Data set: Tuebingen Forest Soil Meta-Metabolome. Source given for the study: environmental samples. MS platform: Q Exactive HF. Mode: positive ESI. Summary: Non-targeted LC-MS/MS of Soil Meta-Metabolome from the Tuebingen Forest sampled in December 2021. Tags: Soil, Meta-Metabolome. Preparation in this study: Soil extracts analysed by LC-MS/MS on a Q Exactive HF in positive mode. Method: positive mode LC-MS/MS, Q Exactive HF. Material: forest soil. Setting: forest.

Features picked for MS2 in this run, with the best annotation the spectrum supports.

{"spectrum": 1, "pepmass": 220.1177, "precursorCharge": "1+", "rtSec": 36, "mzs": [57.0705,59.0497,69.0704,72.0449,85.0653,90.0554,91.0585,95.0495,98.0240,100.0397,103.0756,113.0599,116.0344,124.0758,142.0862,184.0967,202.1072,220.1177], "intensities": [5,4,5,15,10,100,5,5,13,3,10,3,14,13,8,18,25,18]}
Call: C9H17NO5, seen as [M+H]+. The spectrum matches pantothenic acid, CC(C)(CO)C(O)C(=O)NCCC(=O)O (MSI level 2). Compound class: Organooxygen compounds.
Annotated peaks: 57.0705 = C4H9+ (loss of C5H9NO5); 59.0497 = C3H7O+ (loss of C6H11NO4); 69.0704 = C5H9+ (loss of C4H9NO5); 72.0449 = C3H6NO+ (loss of C6H12O4); 85.0653 = C5H9O+ (loss of C4H9NO4); 90.0554 = C3H8NO2+ (loss of C6H10O3); 95.0495 = C6H7O+ (loss of C3H11NO4); 98.0240 = C4H4NO2+ (loss of C5H14O3); 100.0397 = C4H6NO2+ (loss of C5H12O3); 103.0756 = C5H11O2+ (*C(O)C(C)(C)CO); 113.0599 = C6H9O2+ (loss of C3H9NO3); 116.0344 = C4H6NO3+ (*C(=O)NCCC(=O)O); 124.0758 = C7H10NO+ (loss of C2H8O4); 142.0862 = C7H12NO2+ (loss of C2H6O3); 184.0967 = C9H14NO3+ (loss of 2 H2O); 202.1072 = C9H16NO4+ (loss of H2O); 220.1177 = C9H18NO5+ precursor

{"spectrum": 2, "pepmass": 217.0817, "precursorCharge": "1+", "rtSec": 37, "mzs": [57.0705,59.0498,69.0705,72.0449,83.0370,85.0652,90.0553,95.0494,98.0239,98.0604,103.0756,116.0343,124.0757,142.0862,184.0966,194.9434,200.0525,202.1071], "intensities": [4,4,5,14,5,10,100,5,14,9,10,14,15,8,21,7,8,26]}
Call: Ion C8H13N2O5+, likely [M+H]+ of C8H12N2O5; structure open. (p = 0.81).
Annotated peaks: 57.0705 = C4H9+ (loss of C4H4N2O5); 69.0705 = C5H9+ (loss of C3H4N2O5); 72.0449 = C3H6NO+ (loss of C5H7NO4); 85.0652 = C5H9O+ (loss of C3H4N2O4); 90.0553 = C3H8NO2+ (loss of C5H5NO3); 95.0494 = C6H7O+ (loss of C2H6N2O4); 98.0239 = C4H4NO2+ (loss of C4H9NO3); 98.0604 = C5H8NO+ (loss of C3H5NO4); 103.0756 = C5H11O2+ (loss of C3H2N2O3); 116.0343 = C4H6NO3+ (loss of C4H7NO2); 124.0757 = C7H10NO+ (loss of CH3NO4); 142.0862 = C7H12NO2+ (loss of CHNO3)

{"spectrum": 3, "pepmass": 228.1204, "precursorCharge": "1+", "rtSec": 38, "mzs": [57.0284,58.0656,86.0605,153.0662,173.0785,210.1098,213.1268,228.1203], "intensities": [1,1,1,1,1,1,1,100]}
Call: Ion C9H19NNaO4+, likely [M+Na]+ of C9H19NO4; structure open. This ion alone may not settle the call. (p = 0.93).
Annotated peaks: 58.0656 = C3H8N+ (loss of C6H11NaO4); 86.0605 = C4H8NO+ (loss of C5H11NaO3); 173.0785 = C6H14NaO4+ (loss of C3H5N); 210.1098 = C9H17NNaO3+ (loss of H2O); 228.1203 = C9H19NNaO4+ precursor

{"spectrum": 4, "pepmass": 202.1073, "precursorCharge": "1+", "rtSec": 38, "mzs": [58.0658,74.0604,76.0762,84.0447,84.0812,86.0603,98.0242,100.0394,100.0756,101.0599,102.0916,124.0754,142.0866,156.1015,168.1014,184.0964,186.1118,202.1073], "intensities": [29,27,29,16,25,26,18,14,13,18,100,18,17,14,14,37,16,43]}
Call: Ion formula C9H16NO4+; adduct and structure open. (p = 0.98).
Annotated peaks: 58.0658 = C3H8N+ (loss of C6H8O4); 74.0604 = C3H8NO+ (loss of C6H8O3); 76.0762 = C3H10NO+ (loss of C6H6O3); 84.0447 = C4H6NO+ (loss of C5H10O3); 84.0812 = C5H10N+ (loss of C4H6O4); 86.0603 = C4H8NO+ (loss of C5H8O3); 98.0242 = C4H4NO2+ (loss of C5H12O2); 100.0394 = C4H6NO2+ (loss of C5H10O2); 100.0756 = C5H10NO+ (loss of C4H6O3); 101.0599 = C5H9O2+ (loss of C4H7NO2); 102.0916 = C5H12NO+ (loss of C4H4O3); 124.0754 = C7H10NO+ (loss of C2H6O3); 142.0866 = C7H12NO2+ (loss of C2H4O2); 156.1015 = C8H14NO2+ (loss of CH2O2); 184.0964 = C9H14NO3+ (loss of H2O); 202.1073 = C9H16NO4+ precursor

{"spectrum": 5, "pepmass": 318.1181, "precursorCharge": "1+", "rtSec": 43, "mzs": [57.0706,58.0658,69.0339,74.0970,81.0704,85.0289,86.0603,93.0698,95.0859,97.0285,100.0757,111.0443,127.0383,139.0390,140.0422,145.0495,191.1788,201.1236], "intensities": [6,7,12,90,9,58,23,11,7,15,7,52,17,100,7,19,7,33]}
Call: Ion formula C13H20NO8+; adduct and structure open. Class: Organooxygen compounds. (p = 1.00).
Annotated peaks: 57.0706 = C4H9+; 69.0339 = C4H5O+; 81.0704 = C6H9+; 85.0289 = C4H5O2+; 93.0698 = C7H9+; 95.0859 = C7H11+; 97.0285 = C5H5O2+; 111.0443 = C6H7O2+; 127.0383 = C6H7O3+ (loss of C7H13NO5); 139.0390 = C7H7O3+ (loss of C6H13NO5); 145.0495 = C6H9O4+ (loss of C7H11NO4)
